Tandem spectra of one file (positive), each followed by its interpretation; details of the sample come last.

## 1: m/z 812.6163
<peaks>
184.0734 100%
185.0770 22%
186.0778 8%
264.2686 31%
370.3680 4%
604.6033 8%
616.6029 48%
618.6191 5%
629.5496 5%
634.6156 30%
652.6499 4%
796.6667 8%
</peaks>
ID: Lipid: PC 38:3 (C46H86NO8P, [M+H]+). It comes off at 1119 s.
Fragment ions: 264.2686 C18H34N+; 370.3680 C23H48NO2+; 604.6033 C40H78NO2+; 616.6029 C41H78NO2+; 618.6191 C41H80NO2+; 629.5496 C41H73O4+

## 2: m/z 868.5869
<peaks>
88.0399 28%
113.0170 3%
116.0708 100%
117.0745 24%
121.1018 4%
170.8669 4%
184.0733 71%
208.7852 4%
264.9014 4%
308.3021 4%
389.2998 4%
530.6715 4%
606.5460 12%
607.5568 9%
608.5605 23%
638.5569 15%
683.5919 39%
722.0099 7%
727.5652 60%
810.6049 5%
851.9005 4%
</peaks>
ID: Formula only (level 4): ion C51H83NO8P+; adduct uncertain. It comes off at 1068 s.
Fragment ions: 88.0399 C3H6NO2+; 116.0708 C5H10NO2+; 121.1018 C9H13+; 606.5460 C38H72NO4+; 608.5605 C38H74NO4+; 727.5652 C49H75O4+

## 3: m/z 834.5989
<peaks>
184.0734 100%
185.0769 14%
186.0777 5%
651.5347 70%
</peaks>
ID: Fragments are those of a phosphatidylcholine. Mass fits PC 40:6, C48H84NO8P, as [M+H]+. It comes off at 1074 s.
Fragment ions: 651.5347 C43H71O4+

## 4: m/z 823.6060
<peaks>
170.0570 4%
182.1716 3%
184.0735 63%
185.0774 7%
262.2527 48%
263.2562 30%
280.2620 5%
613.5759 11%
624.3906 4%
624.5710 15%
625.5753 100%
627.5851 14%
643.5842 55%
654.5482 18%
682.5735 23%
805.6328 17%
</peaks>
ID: Not annotated. It comes off at 1102 s.

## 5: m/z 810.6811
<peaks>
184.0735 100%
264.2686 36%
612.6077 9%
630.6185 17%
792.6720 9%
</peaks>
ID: Head-group and chain ions give hexosylceramide: HexCer 18:1;O2/24:1, C48H91NO8, [M+H]+. It comes off at 1104 s.
Fragment ions: 264.2686 C18H34N+; 612.6077 C42H78NO+; 630.6185 C42H80NO2+; 792.6720 C48H90NO7+ (H2O lost)

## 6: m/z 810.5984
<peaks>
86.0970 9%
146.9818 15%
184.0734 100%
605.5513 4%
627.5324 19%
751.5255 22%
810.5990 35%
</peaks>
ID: Composition C44H86NNaO8P+; not identified further. Estimated probability 0.95. It comes off at 1130 s.
Fragment ions: 86.0970 C5H12N+; 146.9818 C2H5NaO4P+; 751.5255 C41H77NaO8P+ (C3H9N lost); 810.5990 C44H86NNaO8P+ (precursor)

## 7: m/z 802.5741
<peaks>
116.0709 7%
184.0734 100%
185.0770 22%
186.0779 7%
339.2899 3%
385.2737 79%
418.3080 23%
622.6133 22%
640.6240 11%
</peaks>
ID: Tentative composition C47H81NO7P+. Estimated probability 0.82. It comes off at 1116 s.
Fragment ions: 116.0709 C5H10NO2+; 385.2737 C25H37O3+; 418.3080 C22H45NO4P+

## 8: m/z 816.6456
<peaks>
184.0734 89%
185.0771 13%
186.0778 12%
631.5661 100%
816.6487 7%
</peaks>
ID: [M+H]+ of PC 38:1, C46H90NO8P (rule-based lipid annotation). Only the total of carbons and double bonds is known. It comes off at 1109 s.
Fragment ions: 631.5661 C41H75O4+; 816.6487 C46H91NO8P+ (precursor)

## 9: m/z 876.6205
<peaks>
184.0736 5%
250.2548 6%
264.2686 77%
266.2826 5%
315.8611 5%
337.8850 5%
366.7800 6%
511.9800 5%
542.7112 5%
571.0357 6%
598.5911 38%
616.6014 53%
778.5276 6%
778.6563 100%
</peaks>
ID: Likely formula C47H89NO11S ([M+H]+, ion C47H90NO11S+). Estimated probability 0.91. It comes off at 1084 s.
Fragment ions: 264.2686 C18H34N+; 598.5911 C41H76NO+; 616.6014 C41H78NO2+; 778.5276 C44H76NO8S+ (C3H14O3 lost); 778.6563 C47H88NO7+ (H2O4S lost)

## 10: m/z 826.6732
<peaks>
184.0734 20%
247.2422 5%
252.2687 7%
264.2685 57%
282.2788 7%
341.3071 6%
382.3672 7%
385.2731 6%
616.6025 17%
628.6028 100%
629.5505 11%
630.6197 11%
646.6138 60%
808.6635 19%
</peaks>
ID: Likely formula C48H91NO9 ([M+H]+, ion C48H92NO9+). Estimated probability 0.93. It comes off at 1093 s.
Fragment ions: 247.2422 C18H31+; 252.2687 C17H34N+; 264.2685 C18H34N+; 282.2788 C18H36NO+; 382.3672 C24H48NO2+; 385.2731 C25H37O3+; 616.6025 C41H78NO2+; 628.6028 C42H78NO2+; 630.6197 C42H80NO2+; 646.6138 C42H80NO3+; 808.6635 C48H90NO8+ (H2O lost)

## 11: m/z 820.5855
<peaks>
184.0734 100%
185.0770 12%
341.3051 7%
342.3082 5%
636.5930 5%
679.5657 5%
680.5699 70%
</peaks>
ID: The ion is best explained as C47H83NO8P+. It comes off at 1120 s.
Fragment ions: 341.3051 C21H41O3+; 636.5930 C40H78NO4+; 679.5657 C45H75O4+

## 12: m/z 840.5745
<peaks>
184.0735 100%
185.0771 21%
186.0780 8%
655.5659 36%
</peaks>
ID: [M+H]+ of PS 40:4, C46H82NO10P. Estimated probability 0.95. It comes off at 1132 s.
Fragment ions: 655.5659 C43H75O4+

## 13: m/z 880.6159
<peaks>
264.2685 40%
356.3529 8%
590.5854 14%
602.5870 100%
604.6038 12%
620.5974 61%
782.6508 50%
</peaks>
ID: Likely formula C46H89NO12S ([M+H]+, ion C46H90NO12S+). Estimated probability 0.93. It comes off at 1095 s.
Fragment ions: 264.2685 C18H34N+; 356.3529 C22H46NO2+; 590.5854 C39H76NO2+; 602.5870 C40H76NO2+; 604.6038 C40H78NO2+; 620.5974 C40H78NO3+; 782.6508 C46H88NO8+ (H2O4S lost)

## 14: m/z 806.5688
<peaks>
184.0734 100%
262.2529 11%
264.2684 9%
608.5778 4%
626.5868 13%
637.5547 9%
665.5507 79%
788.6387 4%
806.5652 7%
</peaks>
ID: Composition C46H81NO8P+; not identified further. Estimated probability 0.99. It comes off at 1120 s.
Fragment ions: 262.2529 C18H32N+; 264.2684 C18H34N+; 626.5868 C42H76NO2+; 637.5547 C43H73O3+; 665.5507 C44H73O4+; 806.5652 C46H81NO8P+ (precursor)

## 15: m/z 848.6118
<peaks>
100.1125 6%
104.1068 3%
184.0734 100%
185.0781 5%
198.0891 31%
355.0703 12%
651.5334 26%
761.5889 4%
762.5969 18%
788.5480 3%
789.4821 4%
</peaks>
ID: Precursor ion composition C49H87NO8P+; no structure assigned. It comes off at 1088 s.
Fragment ions: 100.1125 C6H14N+; 198.0891 C6H17NO4P+

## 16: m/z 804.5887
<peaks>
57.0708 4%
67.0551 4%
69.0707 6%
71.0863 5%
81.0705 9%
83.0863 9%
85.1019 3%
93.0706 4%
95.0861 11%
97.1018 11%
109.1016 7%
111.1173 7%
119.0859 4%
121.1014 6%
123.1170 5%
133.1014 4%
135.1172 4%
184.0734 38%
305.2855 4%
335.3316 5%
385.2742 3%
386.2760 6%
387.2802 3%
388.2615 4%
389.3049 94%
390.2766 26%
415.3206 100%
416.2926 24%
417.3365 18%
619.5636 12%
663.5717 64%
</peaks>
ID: Composition C47H83NO7P+; not identified further. Likely class: Glycerophospholipids. Estimated probability 0.97. It comes off at 1126 s.
Fragment ions: 67.0551 C5H7+; 69.0707 C5H9+; 71.0863 C5H11+; 81.0705 C6H9+; 83.0863 C6H11+; 93.0706 C7H9+; 95.0861 C7H11+; 97.1018 C7H13+; 109.1016 C8H13+; 111.1173 C8H15+; 121.1014 C9H13+; 123.1170 C9H15+; 135.1172 C10H15+; 335.3316 C23H43O+; 388.2615 C20H39NO4P+; 389.3049 C25H41O3+; 390.2766 C20H41NO4P+; 415.3206 C27H43O3+; 416.2926 C22H43NO4P+; 417.3365 C27H45O3+; 619.5636 C40H75O4+; 663.5717 C45H75O3+

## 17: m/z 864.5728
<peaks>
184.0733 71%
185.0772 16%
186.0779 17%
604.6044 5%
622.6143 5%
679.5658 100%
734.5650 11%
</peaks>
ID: phosphatidylserine; PS 42:6; C48H82NO10P; [M+H]+. It comes off at 1078 s.
Fragment ions: 679.5658 C45H75O4+; 734.5650 C47H77NO3P+

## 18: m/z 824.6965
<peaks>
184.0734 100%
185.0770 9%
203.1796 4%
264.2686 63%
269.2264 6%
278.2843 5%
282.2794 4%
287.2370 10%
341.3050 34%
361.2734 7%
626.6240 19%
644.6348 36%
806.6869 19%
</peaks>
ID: Head-group and chain ions give hexosylceramide: HexCer 18:1;O2/25:1, C49H93NO8, [M+H]+. Double-bond positions are not determined. It comes off at 1124 s.
Fragment ions: 203.1796 C15H23+; 264.2686 C18H34N+; 269.2264 C20H29+; 278.2843 C19H36N+; 282.2794 C18H36NO+; 287.2370 C20H31O+; 341.3050 C21H41O3+; 361.2734 C23H37O3+; 626.6240 C43H80NO+; 644.6348 C43H82NO2+; 806.6869 C49H92NO7+ (H2O lost)

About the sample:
Species: Mus musculus
Mass spectrometer: Q Exactive
Preparation in this study: Mouse whole brain chloroform lipid extract diluted 3x; reverse phase LC, Q Exactive, positive electrospray, MS/MS with inclusion list at several collision energies.
Study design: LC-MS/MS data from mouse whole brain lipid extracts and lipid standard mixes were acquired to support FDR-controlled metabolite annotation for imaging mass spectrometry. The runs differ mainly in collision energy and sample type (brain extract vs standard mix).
Sample: material: whole brain; genotype: wild type; extract: chloroform lipid extract, 3x diluted
Title: MetaboLights MTBLS378 - GNPS FDR-controlled metabolite annotation for high-resolution imaging mass spectrometry imaging MS (LC-MS assay)
MassIVE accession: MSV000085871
